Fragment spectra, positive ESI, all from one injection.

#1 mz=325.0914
53.0390:21 69.0338:44[C4H5O+] 71.0493:28 81.0336:435[C5H5O+] 83.0491:20 99.0439:53[C5H7O2+] 109.0283:209[C6H5O2+] 123.0415:90 127.0386:22 140.0466:72 149.0591:23 155.0698:50[C8H11O3+] 167.0699:29 171.0651:29 181.0493:999[C9H9O4+] 199.0595:24 225.1093:35 307.1507:24 325.0924:372[precursor]
Call: Composition C15H17O8+; not identified further. Estimated probability 0.98. RT = 3.0 min.
Ranked candidates for C15H20O10 [M+H-2H2O]+: COc1cc(C(=O)OCC2OC(O)C(O)C(O)C2O)cc(OC)c1O, p=0.28; none of these, p=0.72

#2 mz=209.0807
55.0183:965[C3H3O+] 69.0338:75 91.0542:105[C7H7+] 93.0698:159[C7H9+] 97.0648:104 103.0542:249[C8H7+] 107.0491:100[C7H7O+] 107.0854:72 117.0334:110[C8H5O+ (C3H8O3 lost)] 121.0647:368[C8H9O+ (C3H4O3 lost)] 121.1010:67 123.0804:68 125.0596:250 131.0491:213[C9H7O+ (C2H6O3 lost)] 145.0283:410[C9H5O2+ (C2H8O2 lost)] 147.0439:82[C9H7O2+ (C2H6O2 lost)] 148.0517:69 149.0597:546[C9H9O2+ (C2H4O2 lost)] 149.0960:163 153.0546:152[C8H9O3+ (C3H4O lost)] 163.0752:138 163.1116:75 166.0624:62 177.0545:999[C10H9O3+ (CH4O lost)] 181.0857:135 191.0701:509[C11H11O3+ (H2O lost)] 191.1061:61 209.0807:610[precursor]
Call: C11H12O4, [M+H]+: Sinapaldehyde or an isomer (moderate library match). COc1cc(C=CC=O)cc(OC)c1O. Class: Benzenoids / Phenols. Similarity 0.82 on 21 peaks. RT = 3.2 min

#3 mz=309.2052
59.0496:999[C3H7O+] 71.0494:214[C4H7O+] 81.0699:174[C6H9+] 93.0699:211[C7H9+] 95.0492:169[C6H7O+] 95.0854:174[C7H11+] 99.0440:499[C5H7O2+] 107.0855:182[C8H11+] 109.0646:315[C7H9O+] 111.0804:177[C7H11O+] 117.0909:175[C6H13O2+] 121.0647:532[C8H9O+] 121.1010:274[C9H13+] 122.0680:337 123.0804:215[C8H11O+] 125.0961:267[C8H13O+] 133.1012:174[C10H13+] 135.0802:217[C9H11O+] 137.0959:178[C9H13O+] 149.0957:207[C10H13O+] 151.0753:165[C9H11O2+] 163.1115:186[C11H15O+] 165.0910:180[C10H13O2+] 205.1225:308[C13H17O2+] 273.1843:202[C18H25O2+ (2 H2O lost)] 291.1590:291 291.1926:309 309.2037:921[precursor]
Call: Composition C18H29O4+; not identified further. Estimated probability 0.99. RT = 3.3 min

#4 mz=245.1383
55.0182:25 55.0547:232[C4H7+] 57.0339:176[C3H5O+] 67.0545:139[C5H7+] 69.0337:63[C4H5O+] 69.0702:43[C5H9+] 79.0543:79[C6H7+] 81.0700:78[C6H9+] 83.0493:25 83.0856:263[C6H11+] 93.0697:43[C7H9+] 97.1011:841[C7H13+] 107.0855:205[C8H11+] 109.1013:32[C8H13+] 111.0800:29[C7H11O+] 125.0960:999[C8H13O+] 135.0804:89[C9H11O+] 143.1066:63 153.0908:72[C9H13O2+ (C3H8O3 lost)] 171.1013:149[C9H15O3+ (C3H6O2 lost)] 189.1119:743[C9H17O4+ (C3H4O lost)] 245.1379:483[precursor]
Call: Level 3: related to the [M+H]+ ion of Diethyl 2-methyl-3-oxosuccinate, CCOC(=O)C(=O)C(C)C(=O)OCC, with +C3H6 (+42.0470 Da). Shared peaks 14, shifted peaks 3. Formula C12H20O5, [M+H]+. The scaffold is a hypothesis. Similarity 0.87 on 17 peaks. RT = 3.0 min

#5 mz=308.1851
82.0159:28 93.0699:41[C7H9+] 95.0491:33 99.0437:43[C5H7O2+] 121.0647:999[C8H9O+] 138.0229:26 148.0756:269[C9H10NO+] 152.0563:109 185.9395:32 194.0805:251[C10H12NO3+] 220.9139:38 228.1996:29 275.8978:31 290.1436:51
Call: Ion C17H26NO4+, likely [M+H]+ of C17H25NO4; structure open. Likely class: Carboxylic acids and derivatives. Estimated probability 0.96. RT = 3.3 min.
Ranked candidates for C17H25NO4 [M+H]+: CCCCCC(=O)CC(NCCc1ccc(O)cc1)C(=O)O (in silico), p=0.17; none of these, p=0.83

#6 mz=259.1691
81.0699:143[C6H9+] 93.0701:146[C7H9+] 95.0856:212[C7H11+] 105.0699:161[C8H9+] 107.0856:157[C8H11+] 109.0649:206[C7H9O+] 119.0854:226[C9H11+] 123.0803:159[C8H11O+] 131.0855:360[C10H11+] 133.1011:169[C10H13+] 143.0855:295[C11H11+] 145.1012:345[C11H13+] 157.1010:418[C12H13+] 159.1168:841[C12H15+] 171.1169:276[C13H15+ (C4H8O2 lost)] 173.0957:133[C12H13O+ (C5H10O lost)] 173.1326:783[C13H17+ (C4H6O2 lost)] 175.1117:182[C12H15O+ (C5H8O lost)] 183.1166:152[C14H15+ (C3H8O2 lost)] 185.1327:209[C14H17+ (C3H6O2 lost)] 197.1322:117[C15H17+ (C2H6O2 lost)] 199.1477:624[C15H19+ (C2H4O2 lost)] 201.1272:829[C14H17O+ (C3H6O lost)] 201.1635:815[C15H21+ (C2H2O2 lost)] 217.1583:218[C15H21O+ (C2H2O lost)] 241.1583:329[C17H21O+ (H2O lost)] 241.1947:200 259.1693:999[precursor]
Call: Composition C17H23O2+; not identified further. Estimated probability 1.00. RT = 3.4 min

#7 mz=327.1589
103.0541:58[C8H7+] 105.0698:53[C8H9+] 109.0650:39 121.0646:87[C8H9O+] 123.0802:28 125.0577:23 125.0961:22 131.0491:238[C9H7O+] 133.0647:542[C9H9O+] 135.0804:133[C9H11O+] 137.0596:999[C8H9O2+] 145.0647:89[C10H9O+] 147.0797:37 149.0596:33 151.0752:195[C9H11O2+] 157.0647:45[C11H9O+] 163.0752:985[C10H11O2+] 163.1116:26 171.0805:29 175.0757:40 177.0909:24 189.0907:25 203.1060:27 235.1108:36 245.0965:28 263.1063:69[C18H15O2+ (C2H8O2 lost)] 295.1324:172[C19H19O3+ (CH4O lost)] 327.1608:119[precursor]
Call: Composition C20H23O4+; not identified further. Estimated probability 1.00. RT = 3.1 min.
Ranked candidates: Secoisolariciresinol, COc1cc(CC(CO)C(CO)Cc2ccc(O)c(OC)c2)ccc1O as [M+H-2H2O]+, p=0.30; COc1ccc2c(c1)CC(C1COc3ccc(OC)cc3C1)CO2 as [M+H]+, p=0.03; none of these, p=0.67

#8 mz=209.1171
55.0183:999[C3H3O+] 69.0338:56[C4H5O+] 91.0542:99[C7H7+] 93.0699:152[C7H9+] 97.0647:86[C6H9O+] 103.0542:251[C8H7+] 107.0491:92[C7H7O+] 107.0854:57[C8H11+] 117.0335:108 121.0647:378[C8H9O+ (C4H8O2 lost)] 123.0804:53[C8H11O+ (C4H6O2 lost)] 125.0596:232[C7H9O2+ (C5H8O lost)] 131.0491:192[C9H7O+ (C3H10O2 lost)] 145.0283:417 147.0439:75[C9H7O2+ (C3H10O lost)] 148.0517:74 149.0596:520[C9H9O2+ (C3H8O lost)] 149.0959:135[C10H13O+ (C2H4O2 lost)] 151.1117:59[C10H15O+ (C2H2O2 lost)] 153.0545:153[C8H9O3+ (C4H8 lost)] 163.0389:63 163.0753:122[C10H11O2+ (C2H6O lost)] 166.0624:78 176.0466:59 177.0545:957 181.0856:144[C10H13O3+ (C2H4 lost)] 191.0701:487 209.1153:104[precursor]
Call: Composition C12H17O3+; not identified further. Estimated probability 0.99. RT = 3.2 min

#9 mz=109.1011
55.0547:81[C4H7+ (C4H6 lost)] 67.0545:999[C5H7+ (C3H6 lost)] 69.0701:40[C5H9+ (C3H4 lost)] 79.0544:56[C6H7+ (C2H6 lost)] 81.0700:328[C6H9+ (C2H4 lost)] 107.0855:41 109.1011:893[precursor]
Call: Composition C8H13+; not identified further. Estimated probability 1.00. RT = 3.0 min

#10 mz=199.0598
60.0560:130 95.0491:218[C6H7O+] 123.0439:155[C7H7O2+ (C2H4O3 lost)] 125.0231:24[C6H5O3+ (C3H6O2 lost)] 140.0466:999[C7H8O3+•] 140.1149:72 155.0701:187[C8H11O3+ (CO2 lost)] 181.0493:57[C9H9O4+ (H2O lost)]
Call: [M+H]+ of Syringic acid (C9H10O5); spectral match. COc1cc(C(=O)O)cc(OC)c1O. (Benzenoids / Benzene and substituted derivatives). RT = 3.0 min

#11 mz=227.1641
55.0547:72[C4H7+] 67.0545:67[C5H7+] 69.0338:244[C4H5O+] 71.0494:245[C4H7O+] 81.0701:67[C6H9+] 93.0698:116[C7H9+] 95.0855:67[C7H11+] 97.0647:95[C6H9O+] 97.1012:118[C7H13+] 99.0804:306[C6H11O+] 107.0856:150[C8H11+] 109.1011:444[C8H13+] 121.1013:102[C9H13+] 123.0804:277[C8H11O+] 123.1167:75[C9H15+] 125.0960:999[C8H13O+] 127.0751:155[C7H11O2+] 127.1116:134[C8H15O+] 133.1010:84[C10H13+ (C3H10O3 lost)] 137.0960:64[C9H13O+ (C4H10O2 lost)] 149.1324:72[C11H17+ (C2H6O3 lost)] 151.1116:776[C10H15O+ (C3H8O2 lost)] 169.1223:214[C10H17O2+ (C3H6O lost)] 173.1325:133[C13H17+ (3 H2O lost)] 189.1117:73 191.1429:156[C13H19O+ (2 H2O lost)] 209.1534:480[C13H21O2+ (H2O lost)] 227.1624:93[precursor]
Call: Ion C13H23O3+, likely [M+H]+ of C13H22O3; structure open. Estimated probability 0.87. RT = 3.0 min.
Ranked candidates for C13H22O3 [M+H]+: 6,6-dimethyl-2,5,10-undecanetrione, CC(=O)CCCC(C)(C)C(=O)CCC(C)=O, p=0.19; none of these, p=0.81

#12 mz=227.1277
55.0547:49[C4H7+] 67.0545:29 69.0338:201[C4H5O+] 71.0494:71[C4H7O+] 81.0699:36 85.0649:46[C5H9O+] 93.0697:40 95.0854:37 97.0648:36 97.1012:76[C7H13+] 99.0440:41[C5H7O2+] 99.0804:77[C6H11O+] 107.0855:76[C8H11+] 109.1011:201[C8H13+] 121.1010:43[C9H13+] 123.0803:100[C8H11O+] 125.0960:999[C8H13O+] 127.0753:46[C7H11O2+] 127.1115:54[C8H15O+] 133.1011:49[C10H13+ (C2H6O4 lost)] 149.1325:37 151.1116:233[C10H15O+ (C2H4O3 lost)] 169.1221:44[C10H17O2+ (C2H2O2 lost)] 173.1326:40 189.1119:43[C9H17O4+ (C3H2 lost)] 191.1428:80 209.1534:176 227.1277:133[precursor]
Call: Composition C12H19O4+; not identified further. Possibly formed in the source. Estimated probability 1.00. RT = 3.0 min

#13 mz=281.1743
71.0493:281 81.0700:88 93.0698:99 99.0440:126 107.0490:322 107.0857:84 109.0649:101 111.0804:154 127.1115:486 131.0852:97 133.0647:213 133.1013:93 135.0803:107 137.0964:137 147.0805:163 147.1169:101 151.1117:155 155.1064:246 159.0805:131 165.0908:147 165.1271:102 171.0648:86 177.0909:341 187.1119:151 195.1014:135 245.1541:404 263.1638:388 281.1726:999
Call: Not annotated. RT = 3.3 min

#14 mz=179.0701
55.0183:281[C3H3O+] 91.0542:122[C7H7+ benzyl/tropylium] 95.0491:35[C6H7O+ (C4H4O2 lost)] 105.0698:187[C8H9+ (C2H2O3 lost)] 115.0541:27[C9H7+ (CH2O2 + H2O lost)] 119.0491:369[C8H7O+ (C2H4O2 lost)] 119.0854:21 123.0439:38[C7H7O2+ (C3H4O lost)] 133.0646:234[C9H9O+ (CH2O2 lost)] 133.1009:32 136.0516:30 137.0595:28[C8H9O2+ (C2H2O lost)] 146.0360:52 147.0439:999[C9H7O2+ coumaroyl acylium] 161.0596:601[C10H9O2+ (H2O lost)] 161.0950:20 179.0701:524[precursor]
Call: Level 2: Coniferyl aldehyde | C10H10O3 | [M+H]+ | COc1cc(C=CC=O)ccc1O No standard was run, so an isomer is possible. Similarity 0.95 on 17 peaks. RT = 3.2 min

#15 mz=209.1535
69.0338:170[C4H5O+] 71.0494:445[C4H7O+] 81.0700:135[C6H9+] 85.0648:151[C5H9O+] 93.0699:218[C7H9+] 95.0855:174[C7H11+] 99.0441:395[C5H7O2+] 99.0804:113[C6H11O+] 105.0699:104[C8H9+] 107.0854:215[C8H11+] 109.0647:187[C7H9O+] 109.1012:143[C8H13+] 111.0803:101[C7H11O+ (C6H10O lost)] 119.0853:139[C9H11+ (C4H10O2 lost)] 121.1011:242[C9H13+ (C4H8O2 lost)] 123.0803:771[C8H11O+ (C5H10O lost)] 125.0596:182[C7H9O2+ (C6H12 lost)] 131.0855:133[C10H11+ (C3H10O2 lost)] 133.1010:391[C10H13+ (C3H8O2 lost)] 135.0803:126[C9H11O+ (C4H10O lost)] 149.0960:224[C10H13O+ (C3H8O lost)] 149.1324:165[C11H17+ (C2H4O2 lost)] 151.1116:999[C10H15O+ (C3H6O lost)] 163.1114:119[C11H15O+ (C2H6O lost)] 173.1324:198[C13H17+ (2 H2O lost)] 191.1063:111 191.1428:249[C13H19O+ (H2O lost)] 209.1534:626[precursor]
Call: Composition C13H21O2+; not identified further. Estimated probability 1.00. RT = 3.1 min

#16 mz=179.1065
55.0183:151[C3H3O+] 69.0337:126[C4H5O+] 71.0494:260[C4H7O+] 79.0542:97[C6H7+] 81.0699:190[C6H9+ (C5H6O2 lost)] 91.0542:234[C7H7+ (C4H8O2 lost)] 93.0697:220[C7H9+ (C4H6O2 lost)] 95.0490:217[C6H7O+ (C5H8O lost)] 97.0285:155[C5H5O2+ (C6H10 lost)] 105.0697:433[C8H9+ (C3H6O2 lost)] 107.0489:220[C7H7O+ (C4H8O lost)] 107.0854:200[C8H11+ (C3H4O2 lost)] 109.0646:248[C7H9O+ (C4H6O lost)] 119.0489:133[C8H7O+ (C3H8O lost)] 119.0854:487[C9H11+ (C2H4O2 lost)] 121.0646:155[C8H9O+ (C3H6O lost)] 121.1012:156[C9H13+ (C2H2O2 lost)] 123.0802:154[C8H11O+ (C3H4O lost)] 133.1010:999[C10H13+ (CH2O2 lost)] 135.0805:155[C9H11O+ (C2H4O lost)] 137.0595:103[C8H9O2+ (C3H6 lost)] 137.0958:238[C9H13O+ (C2H2O lost)] 143.0856:118[C11H11+ (2 H2O lost)] 147.0438:162 151.0751:169[C9H11O2+ (C2H4 lost)] 151.1116:325[C10H15O+ (CO lost)] 161.0960:695[C11H13O+ (H2O lost)] 179.1065:828[precursor]
Call: Composition C11H15O2+; not identified further. Estimated probability 1.00. RT = 2.9 min

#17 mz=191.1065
79.0542:37 81.0699:53[C6H9+] 83.0492:71[C5H7O+] 91.0542:55[C7H7+] 93.0699:61[C7H9+ (C5H6O2 lost)] 95.0490:47[C6H7O+ (C6H8O lost)] 103.0541:29 105.0698:320[C8H9+ (C4H6O2 lost)] 107.0491:45[C7H7O+ (C5H8O lost)] 107.0854:70[C8H11+ (C4H4O2 lost)] 109.0648:978[C7H9O+ (C5H6O lost)] 117.0697:53[C9H9+ (C3H6O2 lost)] 119.0855:151[C9H11+ (C3H4O2 lost)] 121.0646:58[C8H9O+ (C4H6O lost)] 121.1012:45[C9H13+ (C3H2O2 lost)] 131.0490:43[C9H7O+ (C3H8O lost)] 131.0855:151[C10H11+ (C2H4O2 lost)] 133.0647:158[C9H9O+ (C3H6O lost)] 133.1010:218[C10H13+ (C2H2O2 lost)] 135.0805:31 145.1011:999[C11H13+ (CH2O2 lost)] 147.1167:152[C11H15+ (CO2 lost)] 149.0961:74[C10H13O+ (C2H2O lost)] 163.0753:47[C10H11O2+ (C2H4 lost)] 163.1116:120[C11H15O+ (CO lost)] 173.0960:198[C12H13O+ (H2O lost)] 173.1323:87 191.1065:986[precursor]
Call: Composition C12H15O2+; not identified further. Estimated probability 1.00. RT = 3.3 min

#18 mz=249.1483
95.0855:106[C7H11+] 99.0440:97[C5H7O2+] 105.0698:106[C8H9+] 107.0854:130[C8H11+] 109.0649:104[C7H9O+] 111.0804:147[C7H11O+] 119.0852:112[C9H11+] 121.0646:131[C8H9O+] 123.0804:153[C8H11O+] 131.0854:142[C10H11+] 135.0802:120[C9H11O+] 139.0752:98[C8H11O2+] 145.1011:119[C11H13+] 147.1166:92[C11H15+] 159.0801:151[C11H11O+ (C4H10O2 lost)] 161.0964:106[C11H13O+ (C4H8O2 lost)] 163.1115:300[C11H15O+ (C4H6O2 lost)] 171.1169:146[C13H15+ (C2H6O3 lost)] 173.0962:101[C12H13O+ (C3H8O2 lost)] 187.0750:114[C12H11O2+ (C3H10O lost)] 189.0909:99[C12H13O2+ (C3H8O lost)] 189.1270:383[C13H17O+ (C2H4O2 lost)] 191.1064:320[C12H15O2+ (C3H6O lost)] 203.1424:105[C14H19O+ (CH2O2 lost)] 207.1373:136[C13H19O2+ (C2H2O lost)] 213.1280:107[C15H17O+ (2 H2O lost)] 231.1376:287[C15H19O2+ (H2O lost)] 249.1480:999[precursor]
Call: Composition C15H21O3+; not identified further. Estimated probability 1.00. RT = 3.2 min

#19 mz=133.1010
55.0546:29[C4H7+ (C6H6 lost)] 79.0544:23 91.0542:152[C7H7+ (C3H6 lost)] 93.0697:38[C7H9+ (C3H4 lost)] 103.0541:13 105.0698:626[C8H9+ (C2H4 lost)] 115.0542:23 117.0701:21 118.0775:28 131.0855:77 133.1010:999[precursor]
Call: Composition C10H13+; not identified further. Estimated probability 1.00. RT = 3.1 min

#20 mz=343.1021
69.0338:46[C4H5O+] 81.0336:158[C5H5O+] 85.0284:56[C4H5O2+] 97.0283:20 99.0439:21 109.0283:74[C6H5O2+] 123.0438:20 140.0466:76 155.0701:63[C8H11O3+] 171.0648:23 181.0493:999[C9H9O4+] 199.0598:39 325.0915:102[C15H17O8+ (H2O lost)]
Call: Composition C15H19O9+; not identified further. Likely class: Tannins. Estimated probability 1.00. RT = 3.0 min

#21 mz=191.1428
69.0702:86[C5H9+] 71.0495:47 81.0699:53[C6H9+] 83.0855:56[C6H11+] 91.0541:54[C7H7+] 93.0698:92[C7H9+ (C6H10O lost)] 95.0854:97[C7H11+ (C6H8O lost)] 97.0647:45[C6H9O+ (C7H10 lost)] 105.0698:160[C8H9+ (C5H10O lost)] 107.0854:192[C8H11+ (C5H8O lost)] 109.0647:80[C7H9O+ (C6H10 lost)] 109.1011:142[C8H13+ (C5H6O lost)] 119.0854:117[C9H11+ (C4H8O lost)] 121.0647:59[C8H9O+ (C5H10 lost)] 121.1011:143[C9H13+ (C4H6O lost)] 131.0854:285[C10H11+ (C3H8O lost)] 133.1010:491[C10H13+ (C3H6O lost)] 135.0802:317[C9H11O+ (C4H8 lost)] 135.1164:52[C10H15+ (C3H4O lost)] 145.1010:154[C11H13+ (C2H6O lost)] 147.1167:97[C11H15+ (C2H4O lost)] 149.0960:110[C10H13O+ (C3H6 lost)] 149.1323:170[C11H17+ (C2H2O lost)] 158.1089:63 163.1117:64 163.1480:46[C12H19+ (CO lost)] 173.1323:461[C13H17+ (H2O lost)] 191.1428:999[precursor]
Call: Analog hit: b-Caryophyllene oxide | C=C1CCC2OC2(C)CCC2C1CC2(C)C | [M+H]+ | delta -30.0470 | -C2H6. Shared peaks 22, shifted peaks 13. So [M+H]+ of C13H18O. Treat the relationship as a lead only. RT = 3.0 min

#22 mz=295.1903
69.0338:313[C4H5O+] 93.0700:456[C7H9+] 95.0855:489[C7H11+] 99.0442:405[C5H7O2+] 99.0805:466[C6H11O+] 107.0856:436[C8H11+] 109.0650:589[C7H9O+] 111.0804:294[C7H11O+] 119.0856:367[C9H11+] 121.1009:230[C9H13+] 123.0804:385[C8H11O+] 125.0601:356[C7H9O2+] 125.0962:999[C8H13O+] 127.0753:232[C7H11O2+] 127.1114:232[C8H15O+] 133.1009:279[C10H13+] 135.0802:490[C9H11O+] 137.0956:362[C9H13O+] 149.0962:284[C10H13O+] 151.0389:226[C8H7O3+] 153.0914:395[C9H13O2+] 159.1167:435[C12H15+] 165.0909:230[C10H13O2+] 167.1061:494[C10H15O2+] 201.1275:230[C14H17O+ (C3H10O3 lost)] 277.1428:229 277.1790:233[C17H25O3+ (H2O lost)] 295.1888:638[precursor]
Call: Ion C17H27O4+, likely [M+H]+ of C17H26O4; structure open. Estimated probability 0.82. RT = 3.3 min

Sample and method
Source given for the study: environmental samples
Instrument: Q Exactive
Preparation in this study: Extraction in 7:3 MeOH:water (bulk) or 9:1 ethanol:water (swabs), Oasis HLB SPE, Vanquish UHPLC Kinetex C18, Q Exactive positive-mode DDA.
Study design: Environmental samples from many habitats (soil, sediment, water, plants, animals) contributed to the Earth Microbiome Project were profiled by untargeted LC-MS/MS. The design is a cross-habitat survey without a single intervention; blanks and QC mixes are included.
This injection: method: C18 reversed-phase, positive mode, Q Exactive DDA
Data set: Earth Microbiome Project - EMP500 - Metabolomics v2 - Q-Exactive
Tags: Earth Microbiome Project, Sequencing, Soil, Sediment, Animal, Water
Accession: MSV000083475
